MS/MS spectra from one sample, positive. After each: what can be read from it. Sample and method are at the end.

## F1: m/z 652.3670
{"peakList": [[84.044, 38], [84.081, 38], [86.096, 134, "C5H12N+"], [98.060, 34], [115.087, 114, "C5H11N2O+"], [129.102, 65, "C6H13N2O+"], [169.134, 48, "C9H17N2O+"], [183.149, 232, "C10H19N2O+"], [197.129, 33], [198.124, 110, "C9H16N3O2+"], [208.108, 68, "C10H14N3O2+"], [209.111, 42], [211.144, 189, "C11H19N2O2+"], [213.087, 39], [217.119, 136, "C9H17N2O4+"], [218.122, 54], [219.123, 31], [226.119, 526, "C10H16N3O3+"], [230.114, 103, "C9H16N3O4+"], [231.098, 58, "C9H15N2O5+"], [244.129, 33], [248.124, 80, "C9H18N3O5+"], [292.201, 32], [310.140, 43, "C14H20N3O5+"], [310.212, 56, "C16H28N3O3+"], [314.171, 213, "C14H24N3O5+"], [315.174, 258, "C23H23O+"], [316.176, 177], [323.179, 36], [327.166, 157], [328.150, 102, "C14H22N3O6+"], [339.202, 38], [340.206, 31], [345.177, 999, "C14H25N4O6+"], [444.244, 63, "C19H34N5O7+"], [636.361, 52]]}
C30H50N7O9+; most likely C30H49N7O9 as [M+H]+. No structure assigned. RT = 3.3 min

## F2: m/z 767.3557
{"peakList": [[86.096, 54, "C5H12N+"], [102.055, 38], [126.055, 34], [133.061, 85, "C4H9N2O3+"], [195.113, 269, "C10H15N2O2+"], [197.128, 42, "C10H17N2O2+"], [199.108, 86, "C9H15N2O3+"], [213.087, 32], [215.139, 60, "C10H19N2O3+"], [226.119, 57, "C10H16N3O3+"], [227.103, 371, "C10H15N2O4+"], [244.130, 59], [246.145, 88, "C10H20N3O4+"], [250.119, 54, "C12H16N3O3+"], [278.114, 188], [296.124, 297], [296.161, 307], [312.192, 35], [324.156, 999], [340.187, 113], [341.182, 142], [358.172, 85], [359.175, 69, "C23H23N2O2+"], [365.183, 50], [393.178, 121], [409.246, 191], [437.240, 256], [455.250, 47], [472.241, 88], [494.225, 80], [522.219, 512], [551.283, 33], [552.267, 85], [569.293, 568], [607.309, 73], [635.303, 149]]}
C33H51N8O13+; most likely C33H50N8O13 as [M+H]+. No structure assigned. RT = 3.3 min

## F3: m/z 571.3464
{"peakList": [[84.081, 234, "C5H10N+"], [86.096, 612, "C5H12N+"], [129.102, 581, "C6H13N2O+"], [136.075, 124, "C8H10NO+"], [143.118, 330, "C7H15N2O+"], [147.112, 211, "C6H15N2O2+"], [169.133, 579, "C9H17N2O+"], [183.149, 677, "C10H19N2O+"], [185.165, 111, "C10H21N2O+"], [197.128, 495, "C10H17N2O2+"], [198.124, 114, "C9H16N3O2+"], [211.144, 352, "C11H19N2O2+"], [213.087, 180, "C9H13N2O4+"], [215.139, 115, "C10H19N2O3+"], [226.119, 364, "C10H16N3O3+"], [229.155, 167, "C11H21N2O3+"], [230.114, 458, "C9H16N3O4+"], [230.150, 114, "C10H20N3O3+"], [233.129, 608, "C13H17N2O2+"], [244.129, 219, "C10H18N3O4+"], [244.165, 158, "C11H22N3O3+"], [261.123, 194, "C14H17N2O3+"], [262.139, 393, "C10H20N3O5+"], [268.166, 561, "C13H22N3O3+"], [270.181, 98, "C13H24N3O3+"], [310.213, 171, "C16H28N3O3+"], [339.240, 369], [341.182, 235, "C15H25N4O5+"], [355.714, 111], [359.193, 999, "C15H27N4O6+"], [367.234, 671], [438.308, 246], [466.303, 298, "C23H40N5O5+"], [472.276, 241, "C21H38N5O7+ (loss of C5H9NO)"], [543.341, 149], [571.346, 611, "C26H47N6O8+ precursor"]]}
Ion formula C26H47N6O8+; adduct and structure open. RT = 3.3 min

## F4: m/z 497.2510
{"peakList": [[70.065, 797, "C4H8N+"], [72.081, 101, "C4H10N+"], [84.045, 56, "C4H6NO+"], [84.081, 74, "C5H10N+"], [86.097, 104, "C5H12N+"], [98.060, 220, "C5H8NO+"], [102.055, 36], [110.071, 312, "C5H8N3+"], [120.081, 369, "C8H10N+"], [126.055, 136, "C6H8NO2+"], [127.087, 30], [129.102, 127, "C6H13N2O+"], [155.082, 75, "C7H11N2O2+"], [156.077, 999, "C6H10N3O2+"], [167.082, 43, "C8H11N2O2+"], [167.118, 80, "C9H15N2O+"], [178.050, 30], [183.150, 24], [185.092, 25], [186.124, 30], [195.113, 94, "C10H15N2O2+"], [196.061, 31], [213.088, 25], [217.134, 130, "C13H17N2O+"], [226.156, 73, "C11H20N3O2+"], [245.129, 41, "C14H17N2O2+"], [249.124, 28], [263.140, 195, "C14H19N2O3+"], [284.125, 95, "C12H18N3O5+"], [285.135, 68, "C15H17N4O2+"], [303.146, 167, "C15H19N4O3+"], [313.130, 34], [342.182, 111, "C19H24N3O3+"], [360.192, 330, "C19H26N3O4+"], [400.199, 138, "C20H26N5O4+ (loss of C5H7NO)"], [497.251, 232, "C25H33N6O5+ precursor"]]}
C25H33N6O5+; most likely C25H32N6O5 as [M+H]+. No structure assigned. RT = 3.3 min.
Structure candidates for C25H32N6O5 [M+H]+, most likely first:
- O=C(O)C(Cc1cnc[nH]1)NC(=O)C(Cc1ccccc1)NC(=O)C1CCCN1C(=O)C1CCCN1 (in silico), p=0.25
- none of these, p=0.75

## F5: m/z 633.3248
{"peakList": [[84.044, 664, "C4H6NO+"], [84.081, 40, "C5H10N+"], [86.097, 311, "C5H12N+"], [101.071, 673, "C4H9N2O+"], [102.055, 48, "C4H8NO2+"], [110.071, 44, "C5H8N3+"], [120.081, 447, "C8H10N+"], [129.102, 75, "C6H13N2O+"], [130.050, 42, "C5H8NO3+"], [136.076, 27], [148.061, 154, "C5H10NO4+"], [181.097, 74, "C9H13N2O2+"], [183.150, 181, "C10H19N2O+"], [208.109, 43, "C10H14N3O2+"], [209.092, 80, "C10H13N2O3+"], [211.144, 73, "C11H19N2O2+"], [215.139, 78, "C10H19N2O3+"], [216.143, 32], [217.118, 37], [219.080, 40, "C16H11O+"], [229.155, 80, "C11H21N2O3+"], [233.165, 501, "C14H21N2O+"], [240.135, 61, "C11H18N3O3+"], [242.150, 39], [243.134, 94], [244.134, 61, "C15H18NO2+"], [245.114, 999], [259.093, 32], [261.160, 245, "C15H21N2O2+"], [278.187, 28], [355.161, 195, "C15H23N4O6+"], [356.145, 43, "C15H22N3O7+"], [373.174, 48], [387.169, 44], [387.225, 101, "C17H31N4O6+"], [389.219, 328]]}
C30H45N6O9+; most likely C30H44N6O9 as [M+H]+. No structure assigned. RT = 3.3 min.
Structure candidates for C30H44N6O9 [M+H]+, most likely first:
- CC(C)CC(NC(=O)C(N)Cc1ccccc1)C(=O)NC(CCC(N)=O)C(=O)N1CCCC1C(=O)NC(CCC(=O)O)C(=O)O (in silico), p=0.19
- none of these, p=0.81

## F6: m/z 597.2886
{"peakList": [[84.044, 174, "C4H6NO+"], [86.096, 60, "C5H12N+"], [101.071, 128, "C4H9N2O+"], [132.102, 34], [181.097, 34], [183.149, 116, "C10H19N2O+"], [195.077, 23], [209.092, 33], [211.145, 34], [213.087, 30], [213.124, 66, "C10H17N2O3+"], [229.155, 999, "C11H21N2O3+"], [241.082, 91], [258.109, 21], [339.203, 27], [369.141, 107, "C15H21N4O7+"]]}
C26H41N6O10+; most likely C26H40N6O10 as [M+H]+. No structure assigned. RT = 3.3 min.
Structure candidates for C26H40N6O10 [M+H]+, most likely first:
- CCC(C)C(NC(=O)C1CCCN1C(=O)C(CCC(N)=O)NC(=O)C(CCC(=O)O)NC(=O)C1CCC(=O)N1)C(=O)O (in silico), p=0.11
- CC(C)CC(NC(=O)C1CCCN1C(=O)C(CCC(N)=O)NC(=O)C(CCC(=O)O)NC(=O)C1CCC(=O)N1)C(=O)O (in silico), p=0.03
- none of these, p=0.86

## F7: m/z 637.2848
{"peakList": [[84.081, 29], [86.096, 52, "C5H12N+"], [98.060, 31], [116.071, 39], [120.081, 45, "C8H10N+"], [129.066, 24], [129.102, 27], [141.102, 69, "C7H13N2O+"], [147.077, 51, "C5H11N2O3+"], [157.097, 221, "C7H13N2O2+"], [166.086, 59, "C9H12NO2+"], [167.081, 34], [169.097, 31], [171.077, 52, "C7H11N2O3+"], [185.092, 333, "C8H13N2O3+"], [189.087, 74, "C7H13N2O4+"], [217.082, 242, "C8H13N2O5+"], [235.108, 42, "C12H15N2O3+"], [244.129, 288, "C10H18N3O4+"], [245.132, 93], [246.134, 49], [253.118, 221, "C12H17N2O4+"], [256.129, 34], [269.114, 33], [288.119, 78, "C11H18N3O6+"], [312.119, 32], [328.165, 33], [332.160, 62, "C17H22N3O4+"], [341.182, 533], [342.185, 268, "C24H24NO+"], [343.187, 222], [350.171, 999, "C17H24N3O5+"], [385.172, 37], [394.164, 34], [421.208, 118], [637.287, 26, "C28H41N6O11+ precursor"]]}
C28H41N6O11+; most likely C28H40N6O11 as [M+H]+. No structure assigned. RT = 3.4 min

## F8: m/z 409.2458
{"peakList": [[70.065, 331, "C4H8N+"], [72.081, 62, "C4H10N+"], [83.060, 365, "C4H7N2+"], [84.081, 28], [86.097, 72, "C5H12N+"], [110.071, 33], [129.102, 23], [139.123, 999, "C8H15N2+"], [167.118, 304, "C9H15N2O+"], [169.134, 98, "C9H17N2O+"], [185.165, 71, "C10H21N2O+"], [195.113, 499, "C10H15N2O2+"], [197.129, 22], [213.161, 31], [215.140, 95, "C10H19N2O3+"]]}
C20H33N4O5+; most likely C20H32N4O5 as [M+H]+. No structure assigned. Class: Carboxylic acids and derivatives. RT = 3.4 min

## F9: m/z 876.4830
{"peakList": [[101.071, 35], [115.086, 123, "C5H11N2O+"], [129.102, 239, "C6H13N2O+"], [136.075, 48, "C8H10NO+"], [148.060, 69, "C5H10NO4+"], [169.133, 24], [183.149, 25], [197.128, 46, "C10H17N2O2+"], [198.124, 161, "C9H16N3O2+"], [210.160, 36], [214.155, 32], [217.134, 28], [226.119, 961, "C10H16N3O3+"], [226.156, 49, "C11H20N3O2+"], [229.155, 41, "C11H21N2O3+"], [244.130, 28], [256.166, 104, "C12H22N3O3+"], [261.144, 36], [292.166, 83, "C15H22N3O3+"], [294.181, 30], [325.186, 35], [339.203, 247], [360.194, 34], [371.194, 80], [372.226, 67], [373.225, 46, "C20H29N4O3+"], [389.205, 42, "C17H25N8O3+"], [391.236, 126], [438.271, 24], [469.230, 106], [486.257, 999], [585.326, 101], [594.360, 35], [616.347, 44], [729.432, 77], [876.479, 845, "C41H66N9O12+ precursor"]]}
C41H66N9O12+; most likely C41H65N9O12 as [M+H]+. No structure assigned. RT = 3.4 min

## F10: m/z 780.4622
{"peakList": [[115.087, 44, "C5H11N2O+"], [147.076, 21], [169.134, 159, "C9H17N2O+"], [185.165, 60, "C10H21N2O+"], [197.129, 68, "C10H17N2O2+"], [198.124, 73, "C9H16N3O2+"], [213.160, 73, "C11H21N2O2+"], [226.119, 461, "C10H16N3O3+"], [257.125, 74, "C10H17N4O4+"], [258.109, 73, "C10H16N3O5+"], [275.136, 39], [310.213, 71, "C16H28N3O3+"], [355.161, 90], [372.188, 999], [409.282, 31], [568.308, 245, "C25H42N7O8+"], [780.457, 37, "C36H62N9O10+ precursor"]]}
C36H62N9O10+; most likely C36H61N9O10 as [M+H]+. No structure assigned. Class: Polypeptides. RT = 3.3 min

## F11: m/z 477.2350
{"peakList": [[70.065, 950, "C4H8N+"], [72.081, 85, "C4H10N+"], [84.044, 31], [84.081, 34], [86.096, 135, "C5H12N+"], [110.071, 116, "C5H8N3+"], [116.071, 69, "C5H10NO2+"], [120.081, 388, "C8H10N+"], [129.102, 39], [169.134, 999, "C9H17N2O+"], [176.082, 23], [183.149, 23], [197.129, 398, "C10H17N2O2+"], [217.119, 27], [219.150, 73, "C13H19N2O+"], [221.104, 220, "C10H13N4O2+"], [229.155, 68, "C11H21N2O3+"], [247.144, 26], [249.098, 543, "C11H13N4O3+"], [281.114, 219, "C13H17N2O5+"], [344.197, 49, "C19H26N3O3+"], [362.182, 134, "C19H26N2O5+•"], [378.128, 24], [477.238, 53, "C23H33N4O7+ precursor"]]}
C23H33N4O7+; most likely C23H32N4O7 as [M+H]+. No structure assigned. Class: Polypeptides. RT = 3.3 min

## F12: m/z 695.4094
{"peakList": [[84.044, 43, "C4H6NO+"], [84.081, 256, "C5H10N+"], [86.096, 32], [110.071, 26], [129.066, 32], [129.102, 999, "C6H13N2O+"], [169.134, 337, "C9H17N2O+"], [183.149, 40], [197.129, 196, "C10H17N2O2+"], [226.118, 24], [231.171, 41, "C11H23N2O3+"], [240.099, 24], [240.135, 73, "C11H18N3O3+"], [254.150, 24], [325.224, 51], [328.224, 190], [351.167, 39], [368.194, 59, "C16H26N5O5+"], [456.318, 36], [465.246, 61, "C21H33N6O6+"], [484.276, 24], [485.280, 42], [497.267, 57, "C17H37N8O9+"], [536.319, 49, "C25H42N7O6+"], [564.315, 110], [695.409, 279, "C32H55N8O9+ precursor"]]}
C32H55N8O9+; most likely C32H54N8O9 as [M+H]+. No structure assigned. RT = 3.4 min

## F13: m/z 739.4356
{"peakList": [[86.097, 21], [115.087, 57, "C5H11N2O+"], [169.134, 208, "C9H17N2O+"], [185.165, 88, "C10H21N2O+"], [197.129, 94, "C10H17N2O2+"], [198.124, 65, "C9H16N3O2+"], [213.160, 99, "C11H21N2O2+"], [216.099, 63], [217.083, 46], [226.119, 339, "C10H16N3O3+"], [234.109, 57], [310.213, 100, "C16H28N3O3+"], [313.151, 45], [314.135, 77], [331.162, 999], [381.287, 29], [409.282, 58], [527.282, 248, "C23H39N6O8+"], [739.430, 46, "C34H59N8O10+ precursor"]]}
C34H59N8O10+; most likely C34H58N8O10 as [M+H]+. No structure assigned. RT = 3.4 min

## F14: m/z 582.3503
{"peakList": [[84.081, 56, "C5H10N+"], [86.096, 152, "C5H12N+"], [98.060, 37], [110.071, 30], [126.055, 31], [129.102, 65, "C6H13N2O+"], [130.086, 36], [147.113, 85, "C6H15N2O2+"], [178.123, 144, "C11H16NO+"], [195.113, 27], [196.134, 20], [206.118, 30], [213.124, 47, "C10H17N2O3+"], [214.144, 263, "C11H20NO3+"], [226.156, 89, "C11H20N3O2+"], [242.139, 74], [244.166, 460, "C11H22N3O3+"], [323.209, 55, "C16H27N4O3+"], [339.193, 40], [341.219, 999, "C16H29N4O4+"], [546.331, 29], [582.352, 161, "C28H48N5O8+ precursor"]]}
C28H48N5O8+; most likely C28H47N5O8 as [M+H]+. No structure assigned. RT = 3.4 min

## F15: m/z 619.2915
{"peakList": [[84.081, 39], [98.060, 38], [104.053, 62, "C4H10NS+"], [120.081, 105, "C8H10N+"], [126.055, 31], [129.102, 70, "C6H13N2O+"], [130.050, 43, "C5H8NO3+"], [130.086, 23], [147.076, 110, "C5H11N2O3+"], [147.113, 53, "C6H15N2O2+"], [181.097, 22], [183.149, 25], [195.113, 28], [201.106, 45, "C9H17N2OS+"], [206.100, 21], [217.134, 44, "C13H17N2O+"], [226.155, 64, "C11H20N3O2+"], [227.103, 22], [229.101, 23], [244.130, 470, "C10H18N3O4+"], [244.166, 276, "C11H22N3O3+"], [245.129, 24], [251.122, 100, "C13H19N2OS+"], [279.117, 43], [324.156, 27], [341.182, 999, "C15H25N4O5+"], [357.213, 38], [358.159, 37], [376.170, 130], [391.235, 58, "C20H31N4O4+"]]}
C29H43N6O7S+; most likely C29H42N6O7S as [M+H]+. No structure assigned. RT = 3.3 min.
Structure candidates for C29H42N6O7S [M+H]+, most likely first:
- CSCCC(N)C(=O)NC(Cc1ccccc1)C(=O)N1CCCC1C(=O)N1CCCC1C(=O)NC(CCC(N)=O)C(=O)O (in silico), p=0.21
- none of these, p=0.79

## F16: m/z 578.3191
{"peakList": [[86.097, 69, "C5H12N+"], [136.076, 183, "C8H10NO+"], [183.149, 923, "C10H19N2O+"], [201.124, 34], [211.144, 536, "C11H19N2O2+"], [219.134, 106, "C9H19N2O4+"], [235.145, 170, "C13H19N2O2+"], [263.139, 51, "C14H19N2O3+"], [298.177, 114, "C14H24N3O4+"], [316.187, 999, "C14H26N3O5+"]]}
C28H44N5O8+; most likely C28H43N5O8 as [M+H]+. No structure assigned. RT = 3.3 min

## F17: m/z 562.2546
{"peakList": [[84.044, 24], [84.081, 40], [86.096, 141, "C5H12N+"], [110.071, 86, "C5H8N3+"], [129.102, 35], [147.077, 30], [157.097, 57, "C7H13N2O2+"], [171.077, 182, "C7H11N2O3+"], [183.150, 999, "C10H19N2O+"], [205.101, 25], [211.145, 417, "C11H19N2O2+"], [219.080, 157], [219.134, 67, "C9H19N2O4+"], [244.130, 82, "C10H18N3O4+"], [245.133, 20], [247.075, 78], [298.177, 72, "C14H24N3O4+"], [316.187, 734, "C14H26N3O5+"], [344.128, 73, "C14H22N3O5S+"], [429.218, 21], [457.213, 37]]}
C23H40N5O9S+; most likely C23H39N5O9S as [M+H]+. No structure assigned. RT = 3.2 min.
Structure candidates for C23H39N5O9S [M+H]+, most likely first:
- CCC(C)C(NC(=O)C1CCCN1C(=O)C(CCSC)NC(=O)C(N)CC(=O)O)C(=O)NC(CO)C(=O)O (in silico), p=0.11
- CSCCC(NC(=O)C(N)CC(=O)O)C(=O)N1CCCC1C(=O)NC(CC(C)C)C(=O)NC(CO)C(=O)O (in silico), p=0.06
- none of these, p=0.83

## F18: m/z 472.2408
{"peakList": [[70.065, 999, "C4H8N+"], [71.068, 39], [72.081, 255, "C4H10N+"], [84.044, 111, "C4H6NO+"], [84.081, 125, "C5H10N+"], [86.096, 350, "C5H12N+"], [102.055, 51, "C4H8NO2+"], [106.050, 42, "C3H8NO3+"], [110.071, 56, "C5H8N3+"], [115.086, 174, "C5H11N2O+"], [116.071, 37], [118.086, 59, "C5H12NO2+"], [120.081, 32], [127.086, 74, "C6H11N2O+"], [129.102, 142, "C6H13N2O+"], [155.081, 71, "C7H11N2O2+"], [169.134, 27], [173.128, 30], [183.149, 232, "C10H19N2O+"], [184.152, 132], [186.124, 75, "C8H16N3O2+"], [198.124, 87, "C9H16N3O2+"], [199.180, 42, "C11H23N2O+"], [211.144, 86, "C11H19N2O2+"], [212.103, 28], [212.147, 52], [215.139, 103, "C10H19N2O3+"], [216.087, 50, "C9H14NO5+"], [217.082, 51, "C8H13N2O5+"], [226.119, 309, "C10H16N3O3+"], [229.118, 44, "C10H17N2O4+"], [229.155, 27], [272.161, 42, "C12H22N3O4+"], [284.125, 60, "C12H18N3O5+"], [355.162, 44, "C15H23N4O6+"], [357.176, 30]]}
C20H34N5O8+; most likely C20H33N5O8 as [M+H]+. No structure assigned. RT = 3.4 min.
Structure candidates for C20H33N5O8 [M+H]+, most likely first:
- CC(C)C(NC(=O)C(CCC(=O)O)NC(=O)C(CCC(N)=O)NC(=O)C1CCCN1)C(=O)O (in silico), p=0.12
- none of these, p=0.88

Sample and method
Organism: Escherichia coli
Mass spectrometer: Orbitrap ID-X
Study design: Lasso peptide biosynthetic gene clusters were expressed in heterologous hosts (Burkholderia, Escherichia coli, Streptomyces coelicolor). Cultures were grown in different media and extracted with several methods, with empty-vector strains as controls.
Method: Orbitrap ID-X LC-MS/MS
Extract: XAD resin
Medium: LB
Title: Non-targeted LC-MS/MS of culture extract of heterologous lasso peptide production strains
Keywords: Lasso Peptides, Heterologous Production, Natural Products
